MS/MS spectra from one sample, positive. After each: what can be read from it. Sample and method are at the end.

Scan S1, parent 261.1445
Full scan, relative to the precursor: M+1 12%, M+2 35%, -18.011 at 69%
72.0814 38 C4H10N+
84.0449 152 C4H6NO+
86.0969 999 C5H12N+
87.1003 37
102.0553 43 C4H8NO2+
130.0500 135 C5H8NO3+
130.0863 36 C6H12NO2+
132.1020 132
143.1179 55 C7H15N2O+
147.0764 107 C5H11N2O3+
148.0604 175 C5H10NO4+
150.0583 50
167.0815 57
197.1284 120
213.0871 39
243.1341 62 C11H19N2O4+ (H2O lost)
261.1446 56 precursor
Best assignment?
Level 3: C11H20N2O5 | [M+H]+ | Leu-Glu or isomer | CC(C)CC(N)C(=O)NC(CCC(=O)O)C(=O)O Ambiguous: Isoleucylglutamate (CCC(C)C(N)C(=O)NC(CCC(=O)O)C(=O)O) fits too. Belongs to Organic acids and derivatives > Carboxylic acids and derivatives. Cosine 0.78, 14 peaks. Eluted at 2.1 min. Collision energy 35.

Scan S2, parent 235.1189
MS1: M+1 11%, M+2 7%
70.0658 70 C4H8N+
72.0815 10
74.0607 6
82.0531 18
86.0970 17
87.1002 8
110.0716 213 C5H8N3+
130.0499 8
138.0663 14 C6H8N3O+ (C5H7NO lost)
162.1025 59 C9H12N3+ (C2H3NO2 lost)
166.0611 56 C7H8N3O2+ (C4H7N lost)
188.1284 9
190.0974 11 C10H12N3O+ (CH3NO lost)
207.1240 51 C10H15N4O+ (CO lost)
217.1084 23 C11H13N4O+ (H2O lost)
218.0922 7
235.1189 999 precursor
Annotation?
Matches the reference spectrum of Cyclo(his-pro). Formula C11H14N4O2, ion [M+H]+, structure O=C1NC(Cc2cnc[nH]2)C(=O)N2CCCC12. Compound class: Carboxylic acids and derivatives. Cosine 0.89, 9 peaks. Eluted at 2.3 min. Collision energy 35.

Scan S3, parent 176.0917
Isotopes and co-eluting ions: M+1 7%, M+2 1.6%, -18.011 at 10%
72.0814 539 C4H10N+
84.0450 159 C4H6NO+ (C3H8O3 lost)
85.0290 35
86.0970 62 C5H12N+ (C2H2O4 lost)
87.0447 40 C4H7O2+ (C3H7NO2 lost)
112.0219 33
112.0760 999 C6H10NO+ (CH2O2 + H2O lost)
118.0865 122 C5H12NO2+ (C2H2O2 lost)
129.1024 146
130.0323 95
130.0864 905 C6H12NO2+ (CH2O2 lost)
148.0428 31
158.0812 381 C7H12NO3+ (H2O lost)
176.0918 540 precursor
What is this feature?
Composition C7H14NO4+; not identified further. Likely class: Carboxylic acids and derivatives. Eluted at 2.1 min. Collision energy 35.

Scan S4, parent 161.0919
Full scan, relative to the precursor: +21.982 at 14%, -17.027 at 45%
50.9486 82
56.0503 118 C3H6N+
72.0814 269 C4H10N+ (C2H3NO3 lost)
74.0607 560 C3H8NO+ (C3H5NO2 lost)
87.0446 168 C4H7O2+ (C2H6N2O lost)
90.0554 813 C3H8NO2+ (C3H5NO lost)
98.0606 143 C5H8NO+ (CH5NO2 lost)
102.0554 999 C4H8NO2+ (C2H5NO lost)
114.0915 388
115.0868 152 C5H11N2O+ (CH2O2 lost)
116.0707 372 C5H10NO2+ (CH3NO lost)
118.0865 126 C5H12NO2+ (HNCO lost)
120.0657 747 C4H10NO3+ (C2H3N lost)
126.0552 152 C6H8NO2+ (H2O + NH3 lost)
142.0861 229
144.0655 309 C6H10NO3+ (NH3 lost)
161.0919 363 precursor
What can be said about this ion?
Composition C6H13N2O3+; not identified further. Likely class: Carboxylic acids and derivatives. Eluted at 2.1 min. Collision energy 35.

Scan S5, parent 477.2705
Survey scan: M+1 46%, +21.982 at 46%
70.0658 559 C4H8N+
71.0693 30
72.0814 367 C4H10N+
84.0449 45 C4H6NO+
84.0813 68 C5H10N+
86.0606 80 C4H8NO+
86.0970 163 C5H12N+
102.0553 36
110.0716 93 C5H8N3+
116.0708 568 C5H10NO2+
117.0549 69 C5H9O3+
120.0810 62 C8H10N+
127.0868 64 C6H11N2O+
129.1024 92 C6H13N2O+
136.0757 999 C8H10NO+
137.0789 34
147.0763 43 C5H11N2O3+
155.0817 61 C7H11N2O2+
156.0768 35
169.1333 67 C9H17N2O+
171.0763 75 C7H11N2O3+
171.1492 462 C9H19N2O+
183.1126 31
187.1078 66 C8H15N2O3+
189.0867 43 C7H13N2O4+
197.1283 36
199.1441 337 C10H19N2O2+
203.1026 49 C8H15N2O4+
229.1181 46 C10H17N2O4+
229.1545 92 C11H21N2O3+
279.1339 377 C14H19N2O4+
381.2993 91
382.3037 45
What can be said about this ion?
C24H37N4O6+; most likely C24H36N4O6 as [M+H]+. No structure assigned. Likely class: Polypeptides. Eluted at 2.2 min. Collision energy 35.
Structure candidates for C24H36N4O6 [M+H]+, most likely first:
0.19 CC(C)C(N)C(=O)NC(C(=O)NC(Cc1ccc(O)cc1)C(=O)N1CCCC1C(=O)O)C(C)C (in silico)
0.81 other

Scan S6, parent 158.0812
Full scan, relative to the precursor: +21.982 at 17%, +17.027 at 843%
56.0502 34 C3H6N+
58.0659 38 C3H8N+
63.9688 29
64.0776 44
69.0706 30
70.0658 231 C4H8N+ (C3H4O3 lost)
72.0815 214 C4H10N+ (C3H2O3 lost)
74.0242 40 C2H4NO2+ (C5H8O lost)
84.0450 186 C4H6NO+ (C3H6O2 lost)
84.0814 34
86.0607 55 C4H8NO+ (C3H4O2 lost)
86.0969 263 C5H12N+ (C2O3 lost)
88.0398 86 C3H6NO2+ (C4H6O lost)
95.0859 33
97.0652 79 C6H9O+ (CH3NO2 lost)
98.0605 55 C5H8NO+ (C2H4O2 lost)
99.0445 101 C5H7O2+ (C2H5NO lost)
102.0553 44 C4H8NO2+ (C3H4O lost)
111.0556 26
112.0760 847 C6H10NO+ (CH2O2 lost)
112.1124 82
113.0711 146
114.0552 78 C5H8NO2+ (C2H4O lost)
116.0708 82 C5H10NO2+ (C2H2O lost)
129.1024 67
130.0499 44 C5H8NO3+ (C2H4 lost)
130.0865 61 C6H12NO2+ (CO lost)
140.0705 209 C7H10NO2+ (H2O lost)
158.0812 999 precursor
Annotation?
Composition C7H12NO3+; not identified further. Eluted at 2.2 min. Collision energy 35.

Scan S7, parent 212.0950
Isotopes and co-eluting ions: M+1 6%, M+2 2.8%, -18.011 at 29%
72.0814 31 C4H10N+
81.0705 5 C6H9+
86.0969 5 C5H12N+
90.0919 68 C4H12NO+
123.0113 65 C3H7O3S+ (C4H11NO lost)
168.0689 33 C5H14NO3S+ (C2H4O lost)
212.0950 999 precursor
Which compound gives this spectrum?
Composition C7H18NO4S+; not identified further. Likely class: Organic sulfonic acids and derivatives. Eluted at 2.0 min. Collision energy 35.

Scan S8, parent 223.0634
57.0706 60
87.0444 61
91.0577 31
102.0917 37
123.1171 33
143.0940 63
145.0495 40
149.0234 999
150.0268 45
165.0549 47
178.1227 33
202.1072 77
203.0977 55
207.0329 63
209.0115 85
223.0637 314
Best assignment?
No annotation. Eluted at 1.9 min. Collision energy 35.

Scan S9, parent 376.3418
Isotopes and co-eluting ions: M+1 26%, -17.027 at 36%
57.0707 634 C4H9+
67.0549 177 C5H7+
70.0658 184
71.0862 407 C5H11+
81.0705 389 C6H9+
83.0862 169 C6H11+
84.0814 188
85.1018 268 C6H13+
95.0860 457 C7H11+
97.1016 217 C7H13+
102.0917 207
109.1015 311 C8H13+
111.1171 120 C8H15+
120.0578 134
120.0810 106
123.1171 469 C9H15+
137.1324 90 C10H17+
143.0942 179
145.0496 172
184.1333 101 C10H18NO2+
202.0547 166
202.1074 447
209.1283 281
218.1284 91
229.1547 183
267.2681 281 C18H35O+
275.1750 203
292.2021 311
293.1859 337
302.1859 686
304.8656 130
311.2949 83 C20H39O2+ (CH7NO2 lost)
313.3294 100
341.3051 999 C21H41O3+ (H2O + NH3 lost)
342.3078 92
358.2492 80
Identity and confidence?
Composition C21H46NO4+; not identified further. Eluted at 1.9 min. Collision energy 35.

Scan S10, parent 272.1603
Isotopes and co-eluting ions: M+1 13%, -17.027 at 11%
69.0706 32
70.0658 973 C4H8N+
72.0814 130 C4H10N+
84.0448 34
84.0814 79 C5H10N+
86.0970 55 C5H12N+
90.0554 32
98.0606 47 C5H8NO+
110.0717 90 C5H8N3+
112.0760 58 C6H10NO+
116.0709 93 C5H10NO2+
123.1169 31
126.0553 42 C6H8NO2+
127.0867 999 C6H11N2O+
128.0706 41 C6H10NO2+
128.0900 38
129.1025 67 C6H13N2O+
155.0815 553 C7H11N2O2+
169.0973 56 C8H13N2O2+
169.1338 114 C9H17N2O+
173.0920 109 C7H13N2O3+ (C5H9NO lost)
175.1069 37
175.1190 67
183.0763 38
197.0923 77 C9H13N2O3+ (C3H9NO lost)
197.1285 41 C10H17N2O2+ (C2H5NO2 lost)
209.0923 46 C10H13N2O3+ (C2H9NO lost)
215.1390 357 C10H19N2O3+ (C2H3NO lost)
226.1189 39
227.1026 41 C10H15N2O4+ (C2H7N lost)
254.2482 82
255.1340 51 C12H19N2O4+ (NH3 lost)
256.2640 55
272.1604 80 precursor
Annotation?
C12H22N3O4+; most likely C12H21N3O4 as [M+H]+. No structure assigned. Likely class: Polypeptides. Eluted at 2.3 min. Collision energy 35.
Structure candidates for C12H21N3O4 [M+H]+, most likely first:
0.51 Gly-Pro-Val, CC(C)C(NC(=O)C1CCCN1C(=O)CN)C(=O)O
0.49 other

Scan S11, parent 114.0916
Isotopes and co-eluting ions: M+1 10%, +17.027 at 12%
69.0706 55 C5H9+ (CH3NO lost)
70.0659 32 C4H8N+ (C2H4O lost)
72.0814 22 C4H10N+ (C2H2O lost)
72.9620 13
72.9919 11
79.0548 63 C6H7+ (H2O + NH3 lost)
84.0814 12 C5H10N+ (CH2O lost)
90.0913 11
96.0812 84 C6H10N+ (H2O lost)
97.0653 23 C6H9O+ (NH3 lost)
114.0916 999 precursor
What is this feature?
Composition C6H12NO+; not identified further. Eluted at 1.9 min. Collision energy 35.

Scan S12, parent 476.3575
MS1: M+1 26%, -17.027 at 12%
69.0706 73 C5H9+
70.0658 225
72.0815 136
81.0705 157 C6H9+
83.0862 71 C6H11+
84.0813 85
86.0970 77
89.0602 280
95.0860 119 C7H11+
97.1016 93 C7H13+
102.1281 125
109.1014 78 C8H13+
116.0709 237
117.0549 508 C5H9O3+
121.1013 45 C9H13+
123.1171 196 C9H15+
133.0861 164
135.1169 67 C10H15+
136.0758 400
143.0941 58
145.0498 68 C6H9O4+
145.0608 49
159.0652 151 C7H11O4+
171.1493 200
177.1120 48
199.1444 156
202.1074 160 C9H16NO4+
202.1756 81
216.1231 137 C10H18NO4+
265.2523 118 C18H33O+
279.1341 177
285.1841 47
304.8651 74
339.2896 222 C21H39O3+
381.2998 999 C23H41O4+ (C2H9NO3 lost)
382.3033 125
What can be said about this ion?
Composition C25H50NO7+; not identified further. Eluted at 2.0 min. Collision energy 35.

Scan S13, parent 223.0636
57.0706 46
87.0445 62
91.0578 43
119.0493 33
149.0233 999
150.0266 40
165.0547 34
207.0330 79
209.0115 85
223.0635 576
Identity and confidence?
Not annotated. Eluted at 2.0 min. Collision energy 35.

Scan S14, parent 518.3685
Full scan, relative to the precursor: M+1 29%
57.0343 49 C3H5O+
67.0550 38
69.0706 42 C5H9+
70.0659 176
72.0815 47
81.0706 50 C6H9+
83.0861 52 C6H11+
86.0969 81
89.0603 55
95.0860 71 C7H11+
97.1017 40 C7H13+
109.1016 47 C8H13+
117.0548 46 C5H9O3+
119.0857 70 C9H11+
121.1015 43 C9H13+
123.1169 49 C9H15+
135.1168 36
159.0652 999 C7H11O4+
202.1074 53 C9H16NO4+
203.0523 63
265.2524 96 C18H33O+
299.0620 44
304.8810 40
381.2999 474 C23H41O4+
382.3027 55
419.1903 50
What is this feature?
C27H52NO8+; most likely C27H48O8 as [M+NH4]+. No structure assigned. Eluted at 2.0 min. Collision energy 35.
Structure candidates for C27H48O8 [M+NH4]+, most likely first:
0.45 2,3-diacetyloxypropyl 12-acetyloxyoctadecanoate, CCCCCCC(CCCCCCCCCCC(=O)OCC(COC(C)=O)OC(C)=O)OC(C)=O
0.07 1,3-diacetyloxypropan-2-yl 12-acetyloxyoctadecanoate, CCCCCCC(CCCCCCCCCCC(=O)OC(COC(C)=O)COC(C)=O)OC(C)=O
0.06 CCCCCCCC(CCCCCCCCCC(=O)OCC(COC(C)=O)OC(C)=O)OC(C)=O
0.04 2,3-diacetyloxypropyl 9-acetyloxyoctadecanoate, CCCCCCCCCC(CCCCCCCC(=O)OCC(COC(C)=O)OC(C)=O)OC(C)=O
0.03 1,3-diacetyloxypropan-2-yl 10-acetyloxyoctadecanoate, CCCCCCCCC(CCCCCCCCC(=O)OC(COC(C)=O)COC(C)=O)OC(C)=O
0.35 other

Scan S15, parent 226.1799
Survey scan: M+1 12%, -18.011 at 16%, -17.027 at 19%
55.0551 79
67.0550 312
69.0705 148
79.0549 128 C6H7+
81.0705 855 C6H9+
83.0498 78 C5H7O+
83.0861 359 C6H11+
84.0813 91 C5H10N+
91.0548 165 C7H7+
93.0704 396 C7H9+
95.0860 867 C7H11+
97.0653 153 C6H9O+
97.1017 138 C7H13+
100.0760 111 C5H10NO+
105.0702 130 C8H9+
107.0859 571 C8H11+
109.1015 233 C8H13+
111.0807 152 C7H11O+
114.0914 83 C6H12NO+
117.0699 90 C9H9+
121.1013 413 C9H13+
131.0856 630 C10H11+ (C3H13NO2 lost)
135.1170 83 C10H15+ (C3H9NO2 lost)
145.1012 91 C11H13+ (C2H11NO2 lost)
147.1168 106 C11H15+ (C2H9NO2 lost)
149.1325 233 C11H17+ (C2H7NO2 lost)
163.1480 317 C12H19+ (CH5NO2 lost)
173.1326 999 C13H17+ (2 H2O + NH3 lost)
180.1745 198 C12H22N+ (CH2O2 lost)
181.1584 118 C12H21O+ (CH3NO lost)
191.1431 338 C13H19O+ (H2O + NH3 lost)
191.1791 118
206.0983 109
208.1690 98
209.1535 276 C13H21O2+ (NH3 lost)
226.1800 426 precursor
Identity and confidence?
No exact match. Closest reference: Brassylic acid, O=C(O)CCCCCCCCCCCC(=O)O ([M+H-H2O]+ 227.1642), shifted by -0.9840 (+HN -O). Ion formula C13H24NO2+. The formula is firmer than the structure. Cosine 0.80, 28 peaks. Eluted at 1.9 min. Collision energy 35.

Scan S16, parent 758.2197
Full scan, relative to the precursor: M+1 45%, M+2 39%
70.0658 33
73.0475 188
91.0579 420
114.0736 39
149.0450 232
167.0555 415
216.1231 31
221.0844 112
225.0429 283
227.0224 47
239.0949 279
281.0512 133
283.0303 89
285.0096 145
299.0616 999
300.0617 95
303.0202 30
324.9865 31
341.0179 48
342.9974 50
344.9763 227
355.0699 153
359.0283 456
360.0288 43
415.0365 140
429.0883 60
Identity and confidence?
Unknown. Eluted at 1.9 min. Collision energy 35.

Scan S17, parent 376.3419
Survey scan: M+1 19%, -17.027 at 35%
57.0706 294 C4H9+
70.0658 999
71.0862 255 C5H11+
72.0815 472
81.0705 156 C6H9+
83.0862 94 C6H11+
84.0450 169
84.0815 143
85.1018 213 C6H13+
86.0970 776
95.0861 285 C7H11+
97.1017 152 C7H13+
102.0554 196
109.1015 180 C8H13+
110.0716 129
116.0709 355
120.0810 331
123.1169 101 C9H15+
129.1023 176
130.0865 91
132.1022 156
136.0757 171
143.1180 110
167.0817 169
181.0606 100
185.0920 112
199.0713 92
201.1233 143
217.0817 125
229.1546 237
233.1285 334
267.2681 171 C18H35O+
293.1497 114
302.1863 125
341.1707 129
341.3051 653 C21H41O3+ (H2O + NH3 lost)
What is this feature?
Composition C21H46NO4+; not identified further. Eluted at 2.2 min. Collision energy 35.

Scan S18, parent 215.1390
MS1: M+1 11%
70.0658 999 C4H8N+
72.0815 165 C4H10N+
86.0970 43 C5H12N+
99.0445 35
116.0709 278 C5H10NO2+ (C5H9NO lost)
155.0702 58 C8H11O3+ (C2H8N2 lost)
159.0651 65
169.1339 40 C9H17N2O+ (CH2O2 lost)
215.1391 459 precursor
What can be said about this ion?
[M+H]+ of C10H18N2O3. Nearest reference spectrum H-Pro-Val-OH, CC(C)C(NC(=O)C1CCCN1)C(=O)O; the fit is partial, so an isomer is as likely. Class: Organic acids and derivatives > Carboxylic acids and derivatives. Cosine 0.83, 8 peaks. Eluted at 2.1 min. Collision energy 35.

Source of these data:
Sample origin: Bacteroides fragilis
Mass spectrometer: Thermo Q-Exactive HF
Preparation in this study: Microbial cells quenched; polyamines Fmoc-derivatized and run on C18 LC-HRMS (positive); polar extracts (MTBE/water) run on ZIC-pHILIC, Q-Exactive HF, 24 h 13C-inulin incubation.
Material: microbial cells
Treatment: 13C-labelled inulin tracer
Method: HILIC-HRMS
Time: 24 h
Strain: ATCC 25285
Project: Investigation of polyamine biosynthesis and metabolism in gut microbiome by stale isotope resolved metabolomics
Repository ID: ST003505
